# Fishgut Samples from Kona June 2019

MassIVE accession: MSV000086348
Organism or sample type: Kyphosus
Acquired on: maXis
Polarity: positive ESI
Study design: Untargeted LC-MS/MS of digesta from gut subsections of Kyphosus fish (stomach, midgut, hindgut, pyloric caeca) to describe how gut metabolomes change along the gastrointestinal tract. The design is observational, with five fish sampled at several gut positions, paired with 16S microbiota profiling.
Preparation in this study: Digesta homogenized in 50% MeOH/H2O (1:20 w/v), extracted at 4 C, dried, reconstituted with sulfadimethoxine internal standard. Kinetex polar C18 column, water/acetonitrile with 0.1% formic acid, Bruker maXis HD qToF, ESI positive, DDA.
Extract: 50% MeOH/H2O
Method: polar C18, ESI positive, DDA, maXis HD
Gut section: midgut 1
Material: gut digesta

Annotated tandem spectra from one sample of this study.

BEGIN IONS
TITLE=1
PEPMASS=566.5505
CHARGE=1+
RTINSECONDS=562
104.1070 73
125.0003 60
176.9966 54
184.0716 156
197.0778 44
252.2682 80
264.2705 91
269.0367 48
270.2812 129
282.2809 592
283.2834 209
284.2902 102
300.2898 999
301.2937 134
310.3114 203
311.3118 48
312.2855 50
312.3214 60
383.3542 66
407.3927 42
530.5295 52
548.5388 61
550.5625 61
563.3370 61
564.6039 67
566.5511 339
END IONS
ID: Ion formula C36H72NO3+; adduct and structure open. (p = 1.00).
Peak formulas, by exact mass: 104.1070 = C5H14NO+; 252.2682 = C17H34N+; 282.2809 = C18H36NO+; 300.2898 = C18H38NO2+; 310.3114 = C20H40NO+; 383.3542 = C24H47O3+ (loss of C12H25N); 530.5295 = C36H68NO+ (loss of 2 H2O); 566.5511 = C36H72NO3+ (precursor)

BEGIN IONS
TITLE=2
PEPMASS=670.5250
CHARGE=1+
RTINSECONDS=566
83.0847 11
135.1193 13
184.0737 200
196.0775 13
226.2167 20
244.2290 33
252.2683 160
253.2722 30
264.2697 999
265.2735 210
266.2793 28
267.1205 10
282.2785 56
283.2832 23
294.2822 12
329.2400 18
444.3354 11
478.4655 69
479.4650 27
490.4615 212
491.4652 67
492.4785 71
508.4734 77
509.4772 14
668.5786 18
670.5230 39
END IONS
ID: Head-group and chain ions give hexosylceramide: HexCer 18:1;O2/14:1, C38H71NO8, [M+H]+.
Peak formulas, by exact mass: 252.2683 = C17H34N+; 264.2697 = C18H34N+; 490.4615 = C32H60NO2+ (loss of C6H12O6); 492.4785 = C32H62NO2+ (loss of C6H10O6); 508.4734 = C32H62NO3+ (loss of C6H10O5); 670.5230 = C38H72NO8+ (precursor)

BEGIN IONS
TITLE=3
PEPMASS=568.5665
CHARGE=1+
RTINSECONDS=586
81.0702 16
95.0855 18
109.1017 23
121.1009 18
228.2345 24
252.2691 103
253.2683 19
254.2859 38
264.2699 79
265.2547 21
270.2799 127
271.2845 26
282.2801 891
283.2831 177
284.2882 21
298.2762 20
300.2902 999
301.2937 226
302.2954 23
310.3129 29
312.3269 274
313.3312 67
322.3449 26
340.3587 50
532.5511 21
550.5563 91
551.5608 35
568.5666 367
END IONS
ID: Ion formula C36H74NO3+; adduct and structure open. (p = 0.92).
Peak formulas, by exact mass: 252.2691 = C17H34N+; 264.2699 = C18H34N+; 270.2799 = C17H36NO+; 282.2801 = C18H36NO+; 300.2902 = C18H38NO2+; 312.3269 = C20H42NO+; 340.3587 = C22H46NO+; 550.5563 = C36H72NO2+ (loss of H2O); 568.5666 = C36H74NO3+ (precursor)

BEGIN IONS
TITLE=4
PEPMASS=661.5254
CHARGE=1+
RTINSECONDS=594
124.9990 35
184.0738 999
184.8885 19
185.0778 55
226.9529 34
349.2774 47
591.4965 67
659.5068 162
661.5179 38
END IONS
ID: Lipid: SM 31:1;O2 (C36H73N2O6P, [M+H]+).
Peak formulas, by exact mass: 184.0738 = C5H15NO4P+

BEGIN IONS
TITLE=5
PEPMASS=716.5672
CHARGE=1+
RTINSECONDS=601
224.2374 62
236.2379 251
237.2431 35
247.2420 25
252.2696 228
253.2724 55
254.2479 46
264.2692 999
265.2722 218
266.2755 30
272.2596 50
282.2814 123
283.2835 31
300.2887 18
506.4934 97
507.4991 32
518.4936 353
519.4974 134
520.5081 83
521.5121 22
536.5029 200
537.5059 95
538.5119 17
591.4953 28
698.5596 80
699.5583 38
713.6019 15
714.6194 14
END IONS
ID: [M+H]+ of C40H77NO9. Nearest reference: HexCer 34:1;O3; the fit is partial. Sum composition; the individual chains are not resolved.
Peak formulas, by exact mass: 252.2696 = C17H34N+; 264.2692 = C18H34N+; 272.2596 = C16H34NO2+; 506.4934 = C33H64NO2+; 520.5081 = C34H66NO2+ (loss of C6H12O7); 536.5029 = C34H66NO3+ (loss of C6H12O6); 698.5596 = C40H76NO8+ (loss of H2O)

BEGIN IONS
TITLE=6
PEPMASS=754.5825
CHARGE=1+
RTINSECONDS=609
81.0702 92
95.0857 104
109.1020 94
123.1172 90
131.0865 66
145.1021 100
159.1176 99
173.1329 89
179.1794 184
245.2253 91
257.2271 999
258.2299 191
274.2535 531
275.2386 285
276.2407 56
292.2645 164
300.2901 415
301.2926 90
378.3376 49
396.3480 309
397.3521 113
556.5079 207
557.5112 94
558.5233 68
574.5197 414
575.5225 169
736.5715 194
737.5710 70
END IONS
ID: Likely formula C43H79NO9 ([M+H]+, ion C43H80NO9+). Class: Sphingolipids. (p = 0.98).
Peak formulas, by exact mass: 81.0702 = C6H9+; 95.0857 = C7H11+; 109.1020 = C8H13+; 123.1172 = C9H15+; 131.0865 = C10H11+; 145.1021 = C11H13+; 159.1176 = C12H15+; 173.1329 = C13H17+; 179.1794 = C13H23+; 257.2271 = C19H29+; 274.2535 = C19H32N+; 275.2386 = C19H31O+; 292.2645 = C19H34NO+; 300.2901 = C18H38NO2+; 378.3376 = C24H44NO2+; 396.3480 = C24H46NO3+; 574.5197 = C37H68NO3+ (loss of C6H12O6); 736.5715 = C43H78NO8+ (loss of H2O)

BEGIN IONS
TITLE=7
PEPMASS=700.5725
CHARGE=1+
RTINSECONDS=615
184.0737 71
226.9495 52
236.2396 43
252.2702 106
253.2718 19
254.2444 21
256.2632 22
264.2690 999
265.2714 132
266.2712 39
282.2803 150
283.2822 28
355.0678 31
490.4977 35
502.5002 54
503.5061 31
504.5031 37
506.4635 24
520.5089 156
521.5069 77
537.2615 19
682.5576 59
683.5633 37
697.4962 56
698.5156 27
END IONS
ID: [M+H]+ of HexCer 18:1;O2/16:0, C40H77NO8 (rule-based lipid annotation). Double-bond positions are not determined.
Peak formulas, by exact mass: 264.2690 = C18H34N+; 282.2803 = C18H36NO+; 502.5002 = C34H64NO+ (loss of C6H14O7); 520.5089 = C34H66NO2+ (loss of C6H12O6)

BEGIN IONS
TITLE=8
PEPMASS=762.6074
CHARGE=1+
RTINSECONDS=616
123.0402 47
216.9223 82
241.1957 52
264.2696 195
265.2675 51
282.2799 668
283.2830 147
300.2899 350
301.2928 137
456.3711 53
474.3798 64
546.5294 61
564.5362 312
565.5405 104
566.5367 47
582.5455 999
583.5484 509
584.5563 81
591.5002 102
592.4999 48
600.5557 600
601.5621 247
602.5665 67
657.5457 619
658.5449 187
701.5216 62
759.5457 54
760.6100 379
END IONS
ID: Likely formula C42H83NO10 ([M+H]+, ion C42H84NO10+). Class: Sphingolipids. (p = 0.94).
Peak formulas, by exact mass: 241.1957 = C18H25+; 264.2696 = C18H34N+; 282.2799 = C18H36NO+; 300.2899 = C18H38NO2+; 456.3711 = C26H50NO5+; 474.3798 = C26H52NO6+; 564.5362 = C36H70NO3+ (loss of C6H14O7); 582.5455 = C36H72NO4+ (loss of C6H12O6); 583.5484 = C40H71O2+ (loss of C2H13NO8); 600.5557 = C36H74NO5+ (loss of C6H10O5)

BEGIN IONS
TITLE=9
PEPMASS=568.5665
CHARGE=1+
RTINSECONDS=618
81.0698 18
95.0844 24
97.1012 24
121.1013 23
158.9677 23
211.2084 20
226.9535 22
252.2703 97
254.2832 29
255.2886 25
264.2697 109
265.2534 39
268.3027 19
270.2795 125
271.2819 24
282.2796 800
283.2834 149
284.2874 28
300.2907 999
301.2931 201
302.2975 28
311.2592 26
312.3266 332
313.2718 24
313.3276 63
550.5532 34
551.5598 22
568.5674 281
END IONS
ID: Ion formula C36H74NO3+; adduct and structure open. (p = 0.92).
Peak formulas, by exact mass: 264.2697 = C18H34N+; 270.2795 = C17H36NO+; 282.2796 = C18H36NO+; 300.2907 = C18H38NO2+; 312.3266 = C20H42NO+; 568.5674 = C36H74NO3+ (precursor)

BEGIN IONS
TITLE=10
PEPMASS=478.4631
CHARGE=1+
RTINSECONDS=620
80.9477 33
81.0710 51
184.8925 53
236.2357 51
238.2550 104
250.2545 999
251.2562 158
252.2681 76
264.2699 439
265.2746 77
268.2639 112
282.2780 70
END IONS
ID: Level 3: Cer 31:1;O2 | C31H61NO3 | [M+H-H2O]+.
Peak formulas, by exact mass: 81.0710 = C6H9+; 250.2545 = C17H32N+; 252.2681 = C17H34N+; 264.2699 = C18H34N+; 268.2639 = C17H34NO+

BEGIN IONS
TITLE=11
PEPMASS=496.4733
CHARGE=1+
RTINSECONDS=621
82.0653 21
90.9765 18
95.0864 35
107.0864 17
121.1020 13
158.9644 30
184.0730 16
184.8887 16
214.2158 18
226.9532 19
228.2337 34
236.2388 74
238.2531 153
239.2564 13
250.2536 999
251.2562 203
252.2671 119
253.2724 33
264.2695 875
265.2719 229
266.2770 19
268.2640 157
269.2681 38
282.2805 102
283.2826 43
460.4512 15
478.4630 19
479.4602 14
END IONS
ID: Cer 31:1;O2, C31H61NO3, [M+H]+; ceramide by its class-specific fragments. Sum composition; the individual chains are not resolved.
Peak formulas, by exact mass: 236.2388 = C16H30N+; 238.2531 = C16H32N+; 250.2536 = C17H32N+; 264.2695 = C18H34N+; 268.2640 = C17H34NO+; 282.2805 = C18H36NO+

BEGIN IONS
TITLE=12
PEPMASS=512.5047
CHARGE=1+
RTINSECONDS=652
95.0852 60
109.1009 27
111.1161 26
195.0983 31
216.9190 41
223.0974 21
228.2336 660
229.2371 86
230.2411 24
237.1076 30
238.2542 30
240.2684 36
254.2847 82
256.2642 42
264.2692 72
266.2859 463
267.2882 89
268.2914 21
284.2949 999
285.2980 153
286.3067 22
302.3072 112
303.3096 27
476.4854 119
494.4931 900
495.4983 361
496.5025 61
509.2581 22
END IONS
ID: C32H65NO3, [M+H]+: Cer 32:0;O2 or an isomer (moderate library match). Only the total of carbons and double bonds is known.
Peak formulas, by exact mass: 95.0852 = C7H11+; 109.1009 = C8H13+; 228.2336 = C14H30NO+; 238.2542 = C16H32N+; 254.2847 = C17H36N+; 256.2642 = C16H34NO+; 266.2859 = C18H36N+; 284.2949 = C18H38NO+; 302.3072 = C18H40NO2+; 476.4854 = C32H62NO+ (loss of 2 H2O); 494.4931 = C32H64NO2+ (loss of H2O)

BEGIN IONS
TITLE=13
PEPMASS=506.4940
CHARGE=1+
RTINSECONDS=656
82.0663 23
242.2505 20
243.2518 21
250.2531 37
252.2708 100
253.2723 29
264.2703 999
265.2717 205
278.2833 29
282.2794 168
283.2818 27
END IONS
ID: Lipid: Cer 18:1;O2/15:0 (C33H65NO3, [M+H-H2O]+).
Peak formulas, by exact mass: 264.2703 = C18H34N+; 282.2794 = C18H36NO+

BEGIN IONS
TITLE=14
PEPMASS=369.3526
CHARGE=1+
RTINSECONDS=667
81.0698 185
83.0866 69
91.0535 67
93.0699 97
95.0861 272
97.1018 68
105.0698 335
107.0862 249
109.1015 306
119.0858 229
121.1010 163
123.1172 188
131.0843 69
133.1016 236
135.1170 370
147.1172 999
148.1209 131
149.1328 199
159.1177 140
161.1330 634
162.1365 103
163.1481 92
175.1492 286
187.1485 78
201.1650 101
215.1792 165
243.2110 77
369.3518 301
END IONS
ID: Ion formula C27H45+; adduct and structure open. (p = 1.00).
Peak formulas, by exact mass: 81.0698 = C6H9+; 83.0866 = C6H11+; 91.0535 = C7H7+; 93.0699 = C7H9+; 95.0861 = C7H11+; 97.1018 = C7H13+; 105.0698 = C8H9+; 107.0862 = C8H11+; 109.1015 = C8H13+; 119.0858 = C9H11+; 121.1010 = C9H13+; 123.1172 = C9H15+; 133.1016 = C10H13+; 135.1170 = C10H15+; 147.1172 = C11H15+; 149.1328 = C11H17+; 159.1177 = C12H15+; 161.1330 = C12H17+; 163.1481 = C12H19+; 175.1492 = C13H19+ (loss of C14H26); 187.1485 = C14H19+ (loss of C13H26); 201.1650 = C15H21+ (loss of C12H24); 215.1792 = C16H23+ (loss of C11H22); 243.2110 = C18H27+ (loss of C9H18); 369.3518 = C27H45+ (precursor)

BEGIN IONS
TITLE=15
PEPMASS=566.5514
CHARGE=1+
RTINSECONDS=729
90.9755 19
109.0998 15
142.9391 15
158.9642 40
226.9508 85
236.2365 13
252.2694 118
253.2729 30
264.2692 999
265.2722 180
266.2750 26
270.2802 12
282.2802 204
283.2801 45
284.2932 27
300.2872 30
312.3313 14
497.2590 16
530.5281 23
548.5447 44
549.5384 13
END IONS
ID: Lipid: Cer 18:1;O2/18:0 (C36H71NO3, [M+H]+).
Peak formulas, by exact mass: 252.2694 = C17H34N+; 264.2692 = C18H34N+; 282.2802 = C18H36NO+
